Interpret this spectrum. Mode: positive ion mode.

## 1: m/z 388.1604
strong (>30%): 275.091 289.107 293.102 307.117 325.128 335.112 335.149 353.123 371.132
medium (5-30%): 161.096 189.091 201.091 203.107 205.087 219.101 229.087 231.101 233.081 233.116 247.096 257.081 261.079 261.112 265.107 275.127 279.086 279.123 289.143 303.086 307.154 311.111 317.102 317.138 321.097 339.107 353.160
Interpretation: Ion C17H26NO9+, likely [M+NH4]+ of C17H22O9; structure open. (p = 0.98). Eluted at 252 s.
Fragment ions: 161.096 C11H13O+; 189.091 C12H13O2+; 201.091 C13H13O2+; 203.107 C13H15O2+; 205.087 C12H13O3+; 219.101 C13H15O3+; 229.087 C14H13O3+; 231.101 C14H15O3+; 233.116 C14H17O3+; 247.096 C14H15O4+; 257.081 C15H13O4+; 261.112 C15H17O4+; 265.107 C14H17O5+; 275.091 C15H15O5+; 275.127 C16H19O4+; 279.086 C14H15O6+; 279.123 C15H19O5+; 289.107 C16H17O5+ (CH9NO4 lost); 293.102 C15H17O6+ (C2H9NO3 lost); 303.086 C16H15O6+ (CH11NO3 lost); 307.117 C16H19O6+ (CH7NO3 lost); 311.111 C15H19O7+ (C2H7NO2 lost); 317.102 C17H17O6+ (H9NO3 lost); 321.097 C16H17O7+ (CH9NO2 lost); 325.128 C16H21O7+ (CH5NO2 lost); 335.112 C17H19O7+ (2 H2O + NH3 lost); 339.107 C16H19O8+ (CH7NO lost); 353.123 C17H21O8+ (H2O + NH3 lost); 371.132 C17H23O9+ (NH3 lost)

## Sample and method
Source given for the study: environmental samples
MS platform: Q Exactive
Preparation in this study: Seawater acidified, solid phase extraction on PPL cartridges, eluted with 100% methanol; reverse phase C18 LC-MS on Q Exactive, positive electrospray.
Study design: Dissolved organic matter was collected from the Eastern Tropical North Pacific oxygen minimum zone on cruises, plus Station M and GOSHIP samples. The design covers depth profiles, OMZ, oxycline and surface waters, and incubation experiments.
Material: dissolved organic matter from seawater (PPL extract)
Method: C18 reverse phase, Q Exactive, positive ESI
Extract: solid phase extraction (PPL), methanol
Project: Lab ETNP 2017 and 2018
Tags: DOM, marine metabolomes
Accession: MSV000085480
